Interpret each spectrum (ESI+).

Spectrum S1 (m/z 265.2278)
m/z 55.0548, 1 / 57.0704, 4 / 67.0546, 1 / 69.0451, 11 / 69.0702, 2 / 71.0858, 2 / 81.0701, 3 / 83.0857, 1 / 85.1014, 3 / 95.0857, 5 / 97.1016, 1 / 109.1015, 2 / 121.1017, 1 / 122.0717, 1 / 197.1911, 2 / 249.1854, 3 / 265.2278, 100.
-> Ion C16H29N2O+, likely [M+H]+ of C16H28N2O; structure open. Estimated probability 0.86. Retention time: 4.6 min.
Fragment ions: 55.0548 = C4H7+; 57.0704 = C4H9+; 67.0546 = C5H7+ (C11H22N2O lost); 69.0451 = C3H5N2+ (C13H24O lost); 69.0702 = C5H9+ (C11H20N2O lost); 71.0858 = C5H11+ (C11H18N2O lost); 81.0701 = C6H9+ (C10H20N2O lost); 83.0857 = C6H11+ (C10H18N2O lost); 85.1014 = C6H13+ (C10H16N2O lost); 95.0857 = C7H11+ (C9H18N2O lost); 97.1016 = C7H13+ (C9H16N2O lost); 109.1015 = C8H13+ (C8H16N2O lost); 121.1017 = C9H13+ (C7H16N2O lost); 197.1911 = C13H25O+ (C3H4N2 lost); 265.2278 = precursor
Ranked candidates for C16H28N2O [M+H]+: CCCCCCCCCCC(=O)CCn1ccnc1 (in silico) (0.09); 1-imidazol-1-yltridecan-1-one, CCCCCCCCCCCCC(=O)n1ccnc1 (0.09); something else (0.82)

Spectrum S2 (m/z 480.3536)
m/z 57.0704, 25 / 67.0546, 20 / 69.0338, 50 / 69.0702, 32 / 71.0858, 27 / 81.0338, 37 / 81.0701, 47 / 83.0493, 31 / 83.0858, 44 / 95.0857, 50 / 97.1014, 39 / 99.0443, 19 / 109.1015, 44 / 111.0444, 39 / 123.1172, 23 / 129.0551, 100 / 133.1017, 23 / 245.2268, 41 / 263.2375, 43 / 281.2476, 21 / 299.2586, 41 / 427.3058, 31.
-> Ion C24H50NO8+, likely [M+NH4]+ of C24H46O8; structure open. Class: Fatty Acyls. Estimated probability 1.00. Retention time: 4.6 min.
Fragment ions: 57.0704 = C4H9+; 67.0546 = C5H7+; 69.0338 = C4H5O+; 69.0702 = C5H9+; 71.0858 = C5H11+; 81.0338 = C5H5O+; 81.0701 = C6H9+; 83.0493 = C5H7O+; 83.0858 = C6H11+; 95.0857 = C7H11+; 97.1014 = C7H13+; 99.0443 = C5H7O2+; 109.1015 = C8H13+; 111.0444 = C6H7O2+; 123.1172 = C9H15+; 129.0551 = C6H9O3+; 133.1017 = C10H13+; 245.2268 = C18H29+; 263.2375 = C18H31O+; 299.2586 = C18H35O3+ (C6H15NO5 lost); 427.3058 = C24H43O6+ (2 H2O + NH3 lost)

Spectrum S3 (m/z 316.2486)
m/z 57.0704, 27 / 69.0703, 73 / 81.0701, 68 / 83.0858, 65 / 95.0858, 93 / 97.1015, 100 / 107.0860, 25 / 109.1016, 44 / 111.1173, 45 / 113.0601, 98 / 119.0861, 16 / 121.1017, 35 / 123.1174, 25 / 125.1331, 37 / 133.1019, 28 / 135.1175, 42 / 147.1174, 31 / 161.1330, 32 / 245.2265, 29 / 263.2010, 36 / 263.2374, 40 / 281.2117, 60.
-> Ion formula C17H34NO4+; adduct and structure open. Estimated probability 1.00. Retention time: 4.6 min.
Fragment ions: 57.0704 = C4H9+; 69.0703 = C5H9+; 81.0701 = C6H9+; 83.0858 = C6H11+; 95.0858 = C7H11+; 97.1015 = C7H13+; 107.0860 = C8H11+; 109.1016 = C8H13+; 111.1173 = C8H15+; 113.0601 = C6H9O2+; 119.0861 = C9H11+ (C8H23NO4 lost); 121.1017 = C9H13+ (C8H21NO4 lost); 123.1174 = C9H15+ (C8H19NO4 lost); 125.1331 = C9H17+ (C8H17NO4 lost); 133.1019 = C10H13+ (C7H21NO4 lost); 135.1175 = C10H15+ (C7H19NO4 lost); 147.1174 = C11H15+ (C6H19NO4 lost); 161.1330 = C12H17+ (C5H17NO4 lost); 263.2010 = C17H27O2+ (2 H2O + NH3 lost); 281.2117 = C17H29O3+ (H2O + NH3 lost)

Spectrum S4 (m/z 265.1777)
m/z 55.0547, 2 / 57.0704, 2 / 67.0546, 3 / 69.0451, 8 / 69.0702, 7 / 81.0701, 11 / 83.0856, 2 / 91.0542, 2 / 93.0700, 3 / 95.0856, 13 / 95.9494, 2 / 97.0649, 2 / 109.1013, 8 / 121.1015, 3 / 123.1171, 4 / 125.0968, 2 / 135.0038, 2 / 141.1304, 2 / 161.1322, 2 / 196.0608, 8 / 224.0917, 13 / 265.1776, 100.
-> Ion formula C14H26NaO3+; adduct and structure open. This ion alone may not settle the call. Estimated probability 0.97. Retention time: 4.8 min.
Fragment ions: 55.0547 = C4H7+; 57.0704 = C4H9+; 67.0546 = C5H7+ (C9H19NaO3 lost); 69.0702 = C5H9+ (C9H17NaO3 lost); 81.0701 = C6H9+ (C8H17NaO3 lost); 83.0856 = C6H11+ (C8H15NaO3 lost); 91.0542 = C7H7+ (C7H19NaO3 lost); 93.0700 = C7H9+ (C7H17NaO3 lost); 95.0856 = C7H11+ (C7H15NaO3 lost); 97.0649 = C6H9O+ (C8H17NaO2 lost); 109.1013 = C8H13+ (C6H13NaO3 lost); 121.1015 = C9H13+ (C5H13NaO3 lost); 123.1171 = C9H15+ (C5H11NaO3 lost); 125.0968 = C8H13O+ (C6H13NaO2 lost); 161.1322 = C12H17+ (C2H9NaO3 lost); 265.1776 = precursor

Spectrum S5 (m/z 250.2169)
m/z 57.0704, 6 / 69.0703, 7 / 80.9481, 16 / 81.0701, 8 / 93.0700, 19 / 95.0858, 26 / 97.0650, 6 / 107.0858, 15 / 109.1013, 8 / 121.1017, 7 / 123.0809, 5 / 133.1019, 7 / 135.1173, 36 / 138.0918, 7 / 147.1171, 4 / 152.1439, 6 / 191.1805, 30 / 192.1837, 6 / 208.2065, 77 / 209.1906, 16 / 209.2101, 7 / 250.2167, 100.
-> Ion formula C16H28NO+; adduct and structure open. Estimated probability 0.99. Retention time: 4.6 min.
Fragment ions: 57.0704 = C4H9+ (C12H19NO lost); 69.0703 = C5H9+ (C11H19NO lost); 81.0701 = C6H9+ (C10H19NO lost); 93.0700 = C7H9+ (C9H19NO lost); 95.0858 = C7H11+ (C9H17NO lost); 97.0650 = C6H9O+ (C10H19N lost); 107.0858 = C8H11+ (C8H17NO lost); 109.1013 = C8H13+ (C8H15NO lost); 121.1017 = C9H13+ (C7H15NO lost); 123.0809 = C8H11O+ (C8H17N lost); 133.1019 = C10H13+ (C6H15NO lost); 135.1173 = C10H15+ (C6H13NO lost); 138.0918 = C8H12NO+ (C8H16 lost); 147.1171 = C11H15+ (C5H13NO lost); 152.1439 = C10H18N+ (C6H10O lost); 191.1805 = C14H23+ (C2H5NO lost); 208.2065 = C14H26N+ (C2H2O lost); 209.1906 = C14H25O+ (C2H3N lost); 250.2167 = precursor

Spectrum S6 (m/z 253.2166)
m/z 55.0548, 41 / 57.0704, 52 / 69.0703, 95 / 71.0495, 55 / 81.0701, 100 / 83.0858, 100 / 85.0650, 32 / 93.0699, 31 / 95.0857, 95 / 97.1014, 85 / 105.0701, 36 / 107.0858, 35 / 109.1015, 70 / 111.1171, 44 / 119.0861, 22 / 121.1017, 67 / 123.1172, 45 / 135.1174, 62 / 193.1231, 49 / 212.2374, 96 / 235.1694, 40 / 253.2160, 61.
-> Ion formula C16H29O2+; adduct and structure open. Class: Fatty Acyls. Estimated probability 1.00. Retention time: 4.4 min.
Fragment ions: 55.0548 = C4H7+ (C12H22O2 lost); 57.0704 = C4H9+ (C12H20O2 lost); 69.0703 = C5H9+ (C11H20O2 lost); 71.0495 = C4H7O+ (C12H22O lost); 81.0701 = C6H9+ (C10H20O2 lost); 83.0858 = C6H11+ (C10H18O2 lost); 85.0650 = C5H9O+ (C11H20O lost); 93.0699 = C7H9+ (C9H20O2 lost); 95.0857 = C7H11+ (C9H18O2 lost); 97.1014 = C7H13+ (C9H16O2 lost); 105.0701 = C8H9+ (C8H20O2 lost); 107.0858 = C8H11+ (C8H18O2 lost); 109.1015 = C8H13+ (C8H16O2 lost); 111.1171 = C8H15+ (C8H14O2 lost); 119.0861 = C9H11+ (C7H18O2 lost); 121.1017 = C9H13+ (C7H16O2 lost); 123.1172 = C9H15+ (C7H14O2 lost); 135.1174 = C10H15+ (C6H14O2 lost); 253.2160 = precursor

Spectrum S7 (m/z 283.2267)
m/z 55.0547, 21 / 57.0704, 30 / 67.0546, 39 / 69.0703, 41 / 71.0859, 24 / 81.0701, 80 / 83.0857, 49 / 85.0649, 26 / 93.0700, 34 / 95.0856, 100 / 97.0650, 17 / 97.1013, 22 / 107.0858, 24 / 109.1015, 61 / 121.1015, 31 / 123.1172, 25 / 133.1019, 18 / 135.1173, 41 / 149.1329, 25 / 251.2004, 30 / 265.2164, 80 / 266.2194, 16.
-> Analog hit: FA 16:1 | [M+H-H2O]+ | delta +46.0055 | +CH2O2. That gives C17H31O3+. The link is tentative. Retention time: 5.0 min.
Fragment ions: 55.0547 = C4H7+; 57.0704 = C4H9+; 67.0546 = C5H7+; 69.0703 = C5H9+; 71.0859 = C5H11+; 81.0701 = C6H9+; 83.0857 = C6H11+; 85.0649 = C5H9O+ (C12H22O2 lost); 93.0700 = C7H9+ (C10H22O3 lost); 95.0856 = C7H11+ (C10H20O3 lost); 97.0650 = C6H9O+ (C11H22O2 lost); 97.1013 = C7H13+ (C10H18O3 lost); 107.0858 = C8H11+ (C9H20O3 lost); 109.1015 = C8H13+ (C9H18O3 lost); 121.1015 = C9H13+ (C8H18O3 lost); 123.1172 = C9H15+ (C8H16O3 lost); 133.1019 = C10H13+ (C7H18O3 lost); 135.1173 = C10H15+ (C7H16O3 lost); 149.1329 = C11H17+ (C6H14O3 lost); 265.2164 = C17H29O2+ (H2O lost)

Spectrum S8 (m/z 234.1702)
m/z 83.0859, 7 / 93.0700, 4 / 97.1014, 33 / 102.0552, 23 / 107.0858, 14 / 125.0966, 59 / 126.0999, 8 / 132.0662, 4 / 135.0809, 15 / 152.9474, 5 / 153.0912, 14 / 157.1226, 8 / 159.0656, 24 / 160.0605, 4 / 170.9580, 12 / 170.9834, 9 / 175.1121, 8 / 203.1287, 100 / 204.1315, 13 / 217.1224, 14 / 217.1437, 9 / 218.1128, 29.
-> Ion formula C11H24NO4+; adduct and structure open. Estimated probability 1.00. Retention time: 4.5 min.
Fragment ions: 83.0859 = C6H11+ (C5H13NO4 lost); 97.1014 = C7H13+ (C4H11NO4 lost); 107.0858 = C8H11+ (C3H13NO4 lost); 125.0966 = C8H13O+ (C3H11NO3 lost); 135.0809 = C9H11O+ (C2H13NO3 lost); 153.0912 = C9H13O2+ (C2H11NO2 lost); 157.1226 = C9H17O2+ (C2H7NO2 lost); 203.1287 = C10H19O4+ (CH5N lost); 217.1437 = C11H21O4+ (NH3 lost)

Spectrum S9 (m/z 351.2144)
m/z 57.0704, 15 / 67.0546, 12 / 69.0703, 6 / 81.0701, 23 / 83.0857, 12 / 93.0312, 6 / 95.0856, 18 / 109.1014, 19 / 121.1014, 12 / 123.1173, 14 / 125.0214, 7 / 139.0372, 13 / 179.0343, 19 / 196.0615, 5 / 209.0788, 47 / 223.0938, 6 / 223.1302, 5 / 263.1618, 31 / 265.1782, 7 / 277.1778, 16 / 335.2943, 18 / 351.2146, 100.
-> Ion C18H32NaO5+, likely [M+Na]+ of C18H32O5; structure open. Estimated probability 0.90. Retention time: 4.9 min.
Fragment ions: 57.0704 = C4H9+; 67.0546 = C5H7+; 69.0703 = C5H9+; 81.0701 = C6H9+; 83.0857 = C6H11+; 93.0312 = C4H6NaO+; 95.0856 = C7H11+; 109.1014 = C8H13+; 121.1014 = C9H13+; 123.1173 = C9H15+; 125.0214 = C4H6NaO3+; 139.0372 = C5H8NaO3+; 209.0788 = C9H14NaO4+ (C9H18O lost); 223.0938 = C10H16NaO4+ (C8H16O lost); 223.1302 = C11H20NaO3+ (C7H12O2 lost); 263.1618 = C14H24NaO3+ (C4H8O2 lost); 265.1782 = C14H26NaO3+ (C4H6O2 lost); 277.1778 = C15H26NaO3+ (C3H6O2 lost); 351.2146 = precursor

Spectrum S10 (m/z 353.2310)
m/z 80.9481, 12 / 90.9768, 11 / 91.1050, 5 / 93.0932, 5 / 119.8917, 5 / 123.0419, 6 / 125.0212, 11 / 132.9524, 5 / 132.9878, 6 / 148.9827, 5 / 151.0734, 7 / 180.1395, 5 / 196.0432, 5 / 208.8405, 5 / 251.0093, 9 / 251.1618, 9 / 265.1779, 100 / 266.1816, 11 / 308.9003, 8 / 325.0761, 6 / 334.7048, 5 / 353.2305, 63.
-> Ion C18H34NaO5+, likely [M+Na]+ of C18H34O5; structure open. Estimated probability 0.92. Retention time: 4.2 min.
Fragment ions: 123.0419 = C5H8NaO2+; 125.0212 = C4H6NaO3+; 151.0734 = C7H12NaO2+; 251.1618 = C13H24NaO3+ (C5H10O2 lost); 265.1779 = C14H26NaO3+ (C4H8O2 lost); 353.2305 = precursor

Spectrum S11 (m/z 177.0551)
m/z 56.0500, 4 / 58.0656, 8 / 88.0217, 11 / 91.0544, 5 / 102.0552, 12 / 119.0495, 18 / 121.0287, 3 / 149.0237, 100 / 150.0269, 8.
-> Ion formula C10H9O3+; adduct and structure open. May be an in-source fragment. Estimated probability 0.95. Retention time: 4.5 min.
Fragment ions: 91.0544 = C7H7+ (C3H2O3 lost); 119.0495 = C8H7O+ (C2H2O2 lost); 149.0237 = C8H5O3+ (C2H4 lost)

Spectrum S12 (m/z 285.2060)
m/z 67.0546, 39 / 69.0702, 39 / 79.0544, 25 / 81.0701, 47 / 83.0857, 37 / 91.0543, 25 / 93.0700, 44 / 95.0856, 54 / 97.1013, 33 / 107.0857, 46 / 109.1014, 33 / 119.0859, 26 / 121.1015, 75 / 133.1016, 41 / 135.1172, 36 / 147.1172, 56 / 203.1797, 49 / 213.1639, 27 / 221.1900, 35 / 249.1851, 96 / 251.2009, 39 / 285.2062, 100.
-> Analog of Nephromopsic acid (CCCCCCCCCCCCCC1OC(=O)C(C)C1C(=O)O); mass difference -42.0470, -C3H6. So [M+H]+ of C16H28O4. The link is tentative. Retention time: 4.9 min.
Fragment ions: 67.0546 = C5H7+; 69.0702 = C5H9+; 79.0544 = C6H7+; 81.0701 = C6H9+; 83.0857 = C6H11+; 91.0543 = C7H7+ (C9H22O4 lost); 93.0700 = C7H9+ (C9H20O4 lost); 95.0856 = C7H11+ (C9H18O4 lost); 97.1013 = C7H13+ (C9H16O4 lost); 107.0857 = C8H11+ (C8H18O4 lost); 109.1014 = C8H13+ (C8H16O4 lost); 119.0859 = C9H11+ (C7H18O4 lost); 121.1015 = C9H13+ (C7H16O4 lost); 133.1016 = C10H13+ (C6H16O4 lost); 135.1172 = C10H15+ (C6H14O4 lost); 147.1172 = C11H15+ (C5H14O4 lost); 203.1797 = C15H23+ (CH6O4 lost); 221.1900 = C15H25O+ (CH2O2 + H2O lost); 249.1851 = C16H25O2+ (2 H2O lost); 285.2062 = precursor

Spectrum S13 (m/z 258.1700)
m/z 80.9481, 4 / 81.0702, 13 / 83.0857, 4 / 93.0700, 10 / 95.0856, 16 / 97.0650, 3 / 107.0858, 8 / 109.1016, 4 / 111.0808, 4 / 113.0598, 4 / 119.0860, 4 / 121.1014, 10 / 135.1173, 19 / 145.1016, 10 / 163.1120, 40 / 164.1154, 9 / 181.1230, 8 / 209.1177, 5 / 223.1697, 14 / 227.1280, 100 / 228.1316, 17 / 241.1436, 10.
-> Ion C13H24NO4+, likely [M+NH4]+ of C13H20O4; structure open. Estimated probability 0.97. Retention time: 4.2 min.
Fragment ions: 81.0702 = C6H9+ (C7H15NO4 lost); 83.0857 = C6H11+ (C7H13NO4 lost); 93.0700 = C7H9+ (C6H15NO4 lost); 95.0856 = C7H11+ (C6H13NO4 lost); 107.0858 = C8H11+ (C5H13NO4 lost); 113.0598 = C6H9O2+ (C7H15NO2 lost); 119.0860 = C9H11+ (C4H13NO4 lost); 121.1014 = C9H13+ (C4H11NO4 lost); 135.1173 = C10H15+ (C3H9NO4 lost); 145.1016 = C11H13+ (C2H11NO4 lost); 163.1120 = C11H15O+ (C2H9NO3 lost); 181.1230 = C11H17O2+ (C2H7NO2 lost); 209.1177 = C12H17O3+ (CH7NO lost); 227.1280 = C12H19O4+ (CH5N lost); 241.1436 = C13H21O4+ (NH3 lost)

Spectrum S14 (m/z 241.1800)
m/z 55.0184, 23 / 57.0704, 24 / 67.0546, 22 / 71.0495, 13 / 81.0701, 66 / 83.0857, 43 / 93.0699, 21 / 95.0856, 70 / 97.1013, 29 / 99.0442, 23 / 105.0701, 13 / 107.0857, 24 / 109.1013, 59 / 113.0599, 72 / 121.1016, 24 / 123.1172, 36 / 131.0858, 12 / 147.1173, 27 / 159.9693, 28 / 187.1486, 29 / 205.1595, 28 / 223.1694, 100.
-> Ion C14H25O3+, likely [M+H]+ of C14H24O3; structure open. Estimated probability 0.79. Retention time: 4.1 min.
Fragment ions: 55.0184 = C3H3O+ (C11H22O2 lost); 57.0704 = C4H9+ (C10H16O3 lost); 67.0546 = C5H7+ (C9H18O3 lost); 71.0495 = C4H7O+ (C10H18O2 lost); 81.0701 = C6H9+ (C8H16O3 lost); 83.0857 = C6H11+ (C8H14O3 lost); 93.0699 = C7H9+ (C7H16O3 lost); 95.0856 = C7H11+ (C7H14O3 lost); 97.1013 = C7H13+ (C7H12O3 lost); 99.0442 = C5H7O2+ (C9H18O lost); 105.0701 = C8H9+ (C6H16O3 lost); 107.0857 = C8H11+ (C6H14O3 lost); 109.1013 = C8H13+ (C6H12O3 lost); 113.0599 = C6H9O2+ (C8H16O lost); 121.1016 = C9H13+ (C5H12O3 lost); 123.1172 = C9H15+ (C5H10O3 lost); 131.0858 = C10H11+ (C4H14O3 lost); 147.1173 = C11H15+ (C3H10O3 lost); 187.1486 = C14H19+ (3 H2O lost); 205.1595 = C14H21O+ (2 H2O lost); 223.1694 = C14H23O2+ (H2O lost)
Ranked candidates for C14H24O3 [M+H]+: CC(=O)CCCCCCCC(=O)CCC(C)=O (in silico) (0.09); tetradecane-2,6,13-trione, CC(=O)CCCCCCC(=O)CCCC(C)=O (0.06); tetradecane-2,5,8-trione, CCCCCCC(=O)CCC(=O)CCC(C)=O (0.03); something else (0.82)

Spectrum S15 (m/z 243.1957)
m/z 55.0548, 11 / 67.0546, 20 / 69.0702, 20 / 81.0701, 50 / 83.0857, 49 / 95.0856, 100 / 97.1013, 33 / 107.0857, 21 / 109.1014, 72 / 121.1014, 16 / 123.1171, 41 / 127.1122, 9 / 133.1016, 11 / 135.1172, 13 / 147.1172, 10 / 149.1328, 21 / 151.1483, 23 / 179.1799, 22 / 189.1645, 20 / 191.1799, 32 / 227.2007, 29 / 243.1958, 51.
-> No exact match. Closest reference: FA 18:2;O ([M+H]+ 297.2424), shifted by -54.0470 (-C4H6). Formula C14H26O3, [M+H]+. The formula is firmer than the structure. Retention time: 4.8 min.
Fragment ions: 55.0548 = C4H7+ (C10H20O3 lost); 67.0546 = C5H7+ (C9H20O3 lost); 69.0702 = C5H9+ (C9H18O3 lost); 81.0701 = C6H9+ (C8H18O3 lost); 83.0857 = C6H11+ (C8H16O3 lost); 95.0856 = C7H11+ (C7H16O3 lost); 97.1013 = C7H13+ (C7H14O3 lost); 107.0857 = C8H11+ (C6H16O3 lost); 109.1014 = C8H13+ (C6H14O3 lost); 121.1014 = C9H13+ (C5H14O3 lost); 123.1171 = C9H15+ (C5H12O3 lost); 133.1016 = C10H13+ (C4H14O3 lost); 147.1172 = C11H15+ (C3H12O3 lost); 149.1328 = C11H17+ (C3H10O3 lost); 189.1645 = C14H21+ (3 H2O lost); 243.1958 = precursor

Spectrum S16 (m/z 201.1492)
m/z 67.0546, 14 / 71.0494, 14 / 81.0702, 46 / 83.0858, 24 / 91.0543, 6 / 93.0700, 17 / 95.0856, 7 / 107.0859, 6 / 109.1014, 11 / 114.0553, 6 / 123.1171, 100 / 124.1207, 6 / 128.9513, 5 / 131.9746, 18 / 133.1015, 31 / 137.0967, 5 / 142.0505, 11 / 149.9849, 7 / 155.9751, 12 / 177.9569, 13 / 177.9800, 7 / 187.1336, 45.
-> Ion formula C11H21O3+; adduct and structure open. Estimated probability 0.91. Retention time: 4.1 min.
Fragment ions: 67.0546 = C5H7+ (C6H14O3 lost); 71.0494 = C4H7O+ (C7H14O2 lost); 81.0702 = C6H9+ (C5H12O3 lost); 83.0858 = C6H11+ (C5H10O3 lost); 91.0543 = C7H7+ (C4H14O3 lost); 93.0700 = C7H9+ (C4H12O3 lost); 95.0856 = C7H11+ (C4H10O3 lost); 107.0859 = C8H11+ (C3H10O3 lost); 109.1014 = C8H13+ (C3H8O3 lost); 123.1171 = C9H15+ (C2H6O3 lost); 133.1015 = C10H13+ (CH8O3 lost); 137.0967 = C9H13O+ (C2H8O2 lost); 187.1336 = C10H19O3+ (CH2 lost)

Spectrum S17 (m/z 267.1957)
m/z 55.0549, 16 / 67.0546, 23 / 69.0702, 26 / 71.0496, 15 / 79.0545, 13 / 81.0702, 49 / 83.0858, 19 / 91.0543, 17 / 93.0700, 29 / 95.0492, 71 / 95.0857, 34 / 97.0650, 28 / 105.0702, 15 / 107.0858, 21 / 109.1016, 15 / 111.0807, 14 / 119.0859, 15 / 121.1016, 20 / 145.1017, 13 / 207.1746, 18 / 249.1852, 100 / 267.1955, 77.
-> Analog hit: FA 18:1;O2 | [M+H-H2O]+ | delta -30.0470 | -C2H6. That gives C16H27O3+. The link is tentative. Retention time: 4.4 min.
Fragment ions: 55.0549 = C4H7+; 67.0546 = C5H7+; 69.0702 = C5H9+ (C11H18O3 lost); 71.0496 = C4H7O+ (C12H20O2 lost); 79.0545 = C6H7+ (C10H20O3 lost); 81.0702 = C6H9+ (C10H18O3 lost); 83.0858 = C6H11+ (C10H16O3 lost); 91.0543 = C7H7+ (C9H20O3 lost); 93.0700 = C7H9+ (C9H18O3 lost); 95.0492 = C6H7O+ (C10H20O2 lost); 95.0857 = C7H11+ (C9H16O3 lost); 97.0650 = C6H9O+ (C10H18O2 lost); 105.0702 = C8H9+ (C8H18O3 lost); 107.0858 = C8H11+ (C8H16O3 lost); 109.1016 = C8H13+ (C8H14O3 lost); 111.0807 = C7H11O+ (C9H16O2 lost); 119.0859 = C9H11+ (C7H16O3 lost); 121.1016 = C9H13+ (C7H14O3 lost); 145.1017 = C11H13+ (C5H14O3 lost); 249.1852 = C16H25O2+ (H2O lost); 267.1955 = precursor

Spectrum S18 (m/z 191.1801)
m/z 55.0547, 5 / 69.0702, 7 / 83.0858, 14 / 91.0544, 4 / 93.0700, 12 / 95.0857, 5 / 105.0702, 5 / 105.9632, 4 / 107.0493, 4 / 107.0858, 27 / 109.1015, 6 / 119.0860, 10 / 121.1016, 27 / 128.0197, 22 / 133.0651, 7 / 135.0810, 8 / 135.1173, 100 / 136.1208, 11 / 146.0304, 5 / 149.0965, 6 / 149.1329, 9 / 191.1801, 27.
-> Ion formula C14H23+; adduct and structure open. Estimated probability 1.00. Retention time: 4.6 min.
Fragment ions: 55.0547 = C4H7+ (C10H16 lost); 69.0702 = C5H9+ (C9H14 lost); 83.0858 = C6H11+ (C8H12 lost); 91.0544 = C7H7+ (C7H16 lost); 93.0700 = C7H9+ (C7H14 lost); 95.0857 = C7H11+ (C7H12 lost); 105.0702 = C8H9+ (C6H14 lost); 107.0858 = C8H11+ (C6H12 lost); 109.1015 = C8H13+ (C6H10 lost); 119.0860 = C9H11+ (C5H12 lost); 121.1016 = C9H13+ (C5H10 lost); 135.1173 = C10H15+ (C4H8 lost); 149.1329 = C11H17+ (C3H6 lost); 191.1801 = precursor

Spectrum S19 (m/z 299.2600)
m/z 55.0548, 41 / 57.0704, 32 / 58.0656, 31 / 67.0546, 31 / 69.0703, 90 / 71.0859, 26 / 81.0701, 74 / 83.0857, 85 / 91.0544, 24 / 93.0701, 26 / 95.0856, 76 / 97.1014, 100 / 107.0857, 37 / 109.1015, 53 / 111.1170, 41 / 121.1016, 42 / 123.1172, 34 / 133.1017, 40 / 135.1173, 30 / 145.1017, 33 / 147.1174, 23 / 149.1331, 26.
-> Ion formula C18H35O3+; adduct and structure open. Estimated probability 1.00. Retention time: 4.6 min.
Fragment ions: 55.0548 = C4H7+; 57.0704 = C4H9+; 67.0546 = C5H7+; 69.0703 = C5H9+; 71.0859 = C5H11+; 81.0701 = C6H9+; 83.0857 = C6H11+; 91.0544 = C7H7+; 93.0701 = C7H9+; 95.0856 = C7H11+; 97.1014 = C7H13+; 107.0857 = C8H11+ (C10H24O3 lost); 109.1015 = C8H13+ (C10H22O3 lost); 111.1170 = C8H15+ (C10H20O3 lost); 121.1016 = C9H13+ (C9H22O3 lost); 123.1172 = C9H15+ (C9H20O3 lost); 133.1017 = C10H13+ (C8H22O3 lost); 135.1173 = C10H15+ (C8H20O3 lost); 145.1017 = C11H13+ (C7H22O3 lost); 147.1174 = C11H15+ (C7H20O3 lost); 149.1331 = C11H17+ (C7H18O3 lost)

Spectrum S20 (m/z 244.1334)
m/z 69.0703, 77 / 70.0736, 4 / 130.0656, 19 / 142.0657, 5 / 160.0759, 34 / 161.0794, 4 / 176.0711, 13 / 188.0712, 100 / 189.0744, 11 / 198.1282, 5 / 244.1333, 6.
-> Ion C15H18NO2+, likely [M+H]+ of C15H17NO2; structure open. Class: Indoles and derivatives. Estimated probability 0.99. Retention time: 4.5 min.
Fragment ions: 69.0703 = C5H9+ (C10H9NO2 lost); 130.0656 = C9H8N+ (C6H10O2 lost); 142.0657 = C10H8N+ (C5H10O2 lost); 160.0759 = C10H10NO+ (C5H8O lost); 176.0711 = C10H10NO2+ (C5H8 lost); 188.0712 = C11H10NO2+ (C4H8 lost); 198.1282 = C14H16N+ (CH2O2 lost); 244.1333 = precursor
Ranked candidates for C15H17NO2 [M+H]+: Monaprenylindole A, CC(C)=CCc1ccc2c(CC(=O)O)c[nH]c2c1 (0.10); CC(C)=CCOC(=O)Cc1c[nH]c2ccccc12 (in silico) (0.06); something else (0.84)

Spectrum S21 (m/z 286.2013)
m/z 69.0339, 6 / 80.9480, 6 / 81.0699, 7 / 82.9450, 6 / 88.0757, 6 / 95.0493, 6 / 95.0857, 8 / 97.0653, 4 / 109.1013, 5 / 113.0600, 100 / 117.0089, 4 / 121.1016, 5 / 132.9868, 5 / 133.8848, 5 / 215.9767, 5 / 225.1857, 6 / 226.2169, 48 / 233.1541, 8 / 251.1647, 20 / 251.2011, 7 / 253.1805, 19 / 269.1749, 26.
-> Ion formula C15H28NO4+; adduct and structure open. Estimated probability 1.00. Retention time: 4.2 min.
Fragment ions: 69.0339 = C4H5O+; 81.0699 = C6H9+; 95.0493 = C6H7O+ (C9H21NO3 lost); 95.0857 = C7H11+ (C8H17NO4 lost); 97.0653 = C6H9O+ (C9H19NO3 lost); 109.1013 = C8H13+ (C7H15NO4 lost); 113.0600 = C6H9O2+ (C9H19NO2 lost); 121.1016 = C9H13+ (C6H15NO4 lost); 225.1857 = C14H25O2+ (CH3NO2 lost); 233.1541 = C15H21O2+ (2 H2O + NH3 lost); 251.1647 = C15H23O3+ (H2O + NH3 lost); 269.1749 = C15H25O4+ (NH3 lost)

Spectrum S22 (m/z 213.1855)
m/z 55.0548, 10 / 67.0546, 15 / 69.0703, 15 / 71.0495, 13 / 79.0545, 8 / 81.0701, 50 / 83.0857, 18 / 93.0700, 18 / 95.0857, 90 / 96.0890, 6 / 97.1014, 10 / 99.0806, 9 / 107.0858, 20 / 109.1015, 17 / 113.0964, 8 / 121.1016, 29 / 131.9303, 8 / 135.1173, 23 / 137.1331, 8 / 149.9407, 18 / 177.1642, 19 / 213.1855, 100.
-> Ion C13H25O2+, likely [M+H]+ of C13H24O2; structure open. Estimated probability 0.91. Retention time: 4.7 min.
Fragment ions: 55.0548 = C4H7+ (C9H18O2 lost); 67.0546 = C5H7+ (C8H18O2 lost); 69.0703 = C5H9+ (C8H16O2 lost); 71.0495 = C4H7O+ (C9H18O lost); 79.0545 = C6H7+ (C7H18O2 lost); 81.0701 = C6H9+ (C7H16O2 lost); 83.0857 = C6H11+ (C7H14O2 lost); 93.0700 = C7H9+ (C6H16O2 lost); 95.0857 = C7H11+ (C6H14O2 lost); 97.1014 = C7H13+ (C6H12O2 lost); 99.0806 = C6H11O+ (C7H14O lost); 107.0858 = C8H11+ (C5H14O2 lost); 109.1015 = C8H13+ (C5H12O2 lost); 113.0964 = C7H13O+ (C6H12O lost); 135.1173 = C10H15+ (C3H10O2 lost); 137.1331 = C10H17+ (C3H8O2 lost); 177.1642 = C13H21+ (2 H2O lost); 213.1855 = precursor

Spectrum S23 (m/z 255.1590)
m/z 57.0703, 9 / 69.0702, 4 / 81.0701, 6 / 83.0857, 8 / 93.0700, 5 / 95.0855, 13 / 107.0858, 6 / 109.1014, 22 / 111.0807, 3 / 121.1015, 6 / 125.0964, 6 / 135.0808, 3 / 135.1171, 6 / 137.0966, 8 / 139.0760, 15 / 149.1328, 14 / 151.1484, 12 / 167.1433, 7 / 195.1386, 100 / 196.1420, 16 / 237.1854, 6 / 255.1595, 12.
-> Ion formula C14H23O4+; adduct and structure open. Estimated probability 0.99. Retention time: 4.1 min.
Fragment ions: 57.0703 = C4H9+ (C10H14O4 lost); 69.0702 = C5H9+ (C9H14O4 lost); 81.0701 = C6H9+ (C8H14O4 lost); 83.0857 = C6H11+ (C8H12O4 lost); 93.0700 = C7H9+ (C7H14O4 lost); 95.0855 = C7H11+ (C7H12O4 lost); 107.0858 = C8H11+ (C6H12O4 lost); 109.1014 = C8H13+ (C6H10O4 lost); 121.1015 = C9H13+ (C5H10O4 lost); 125.0964 = C8H13O+ (C6H10O3 lost); 135.1171 = C10H15+ (C4H8O4 lost); 137.0966 = C9H13O+ (C5H10O3 lost); 139.0760 = C8H11O2+ (C6H12O2 lost); 149.1328 = C11H17+ (C3H6O4 lost); 151.1484 = C11H19+ (C3H4O4 lost); 167.1433 = C11H19O+ (C3H4O3 lost); 195.1386 = C12H19O2+ (C2H4O2 lost); 255.1595 = precursor

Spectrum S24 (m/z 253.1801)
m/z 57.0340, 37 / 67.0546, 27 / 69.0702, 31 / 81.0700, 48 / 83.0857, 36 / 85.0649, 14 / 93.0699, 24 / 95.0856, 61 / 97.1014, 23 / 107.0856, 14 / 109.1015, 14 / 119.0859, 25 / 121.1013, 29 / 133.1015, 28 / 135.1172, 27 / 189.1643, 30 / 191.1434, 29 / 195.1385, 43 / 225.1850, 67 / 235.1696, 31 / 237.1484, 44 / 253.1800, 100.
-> Ion formula C15H25O3+; adduct and structure open. Estimated probability 1.00. Co-elutes with S21, which gives this ion as a fragment: possibly formed in the source. Retention time: 4.2 min.
Fragment ions: 57.0340 = C3H5O+ (C12H20O2 lost); 67.0546 = C5H7+ (C10H18O3 lost); 69.0702 = C5H9+ (C10H16O3 lost); 81.0700 = C6H9+ (C9H16O3 lost); 83.0857 = C6H11+ (C9H14O3 lost); 85.0649 = C5H9O+ (C10H16O2 lost); 93.0699 = C7H9+ (C8H16O3 lost); 95.0856 = C7H11+ (C8H14O3 lost); 97.1014 = C7H13+ (C8H12O3 lost); 107.0856 = C8H11+ (C7H14O3 lost); 109.1015 = C8H13+ (C7H12O3 lost); 119.0859 = C9H11+ (C6H14O3 lost); 121.1013 = C9H13+ (C6H12O3 lost); 133.1015 = C10H13+ (C5H12O3 lost); 135.1172 = C10H15+ (C5H10O3 lost); 189.1643 = C14H21+ (CH2O2 + H2O lost); 191.1434 = C13H19O+ (C2H6O2 lost); 195.1385 = C12H19O2+ (C3H6O lost); 225.1850 = C14H25O2+ (CO lost); 235.1696 = C15H23O2+ (H2O lost); 237.1484 = C14H21O3+ (CH4 lost); 253.1800 = precursor

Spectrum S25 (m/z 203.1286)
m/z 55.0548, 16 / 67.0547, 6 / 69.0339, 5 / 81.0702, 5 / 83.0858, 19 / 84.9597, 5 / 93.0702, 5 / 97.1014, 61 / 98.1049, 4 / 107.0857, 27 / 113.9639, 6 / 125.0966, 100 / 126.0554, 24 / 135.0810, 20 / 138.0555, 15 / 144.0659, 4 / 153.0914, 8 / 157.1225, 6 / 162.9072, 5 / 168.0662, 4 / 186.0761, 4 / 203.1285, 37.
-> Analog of Azelaic acid (O=C(O)CCCCCCCC(=O)O); mass difference +14.0157, +CH2. Formula C10H18O4, [M+H]+. Suggests one more CH2 (methylated form or homolog). The scaffold is a hypothesis. Retention time: 4.5 min.
Fragment ions: 55.0548 = C4H7+ (C6H12O4 lost); 67.0547 = C5H7+ (C5H12O4 lost); 69.0339 = C4H5O+ (C6H14O3 lost); 81.0702 = C6H9+ (C4H10O4 lost); 83.0858 = C6H11+ (C4H8O4 lost); 93.0702 = C7H9+ (C3H10O4 lost); 97.1014 = C7H13+ (C3H6O4 lost); 107.0857 = C8H11+ (C2H8O4 lost); 125.0966 = C8H13O+ (C2H6O3 lost); 135.0810 = C9H11O+ (CH8O3 lost); 153.0914 = C9H13O2+ (CH6O2 lost); 157.1225 = C9H17O2+ (CH2O2 lost); 203.1285 = precursor

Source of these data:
Species: Mus musculus
MS platform: Q Exactive
Time: 10 weeks
Material: blood plasma
Data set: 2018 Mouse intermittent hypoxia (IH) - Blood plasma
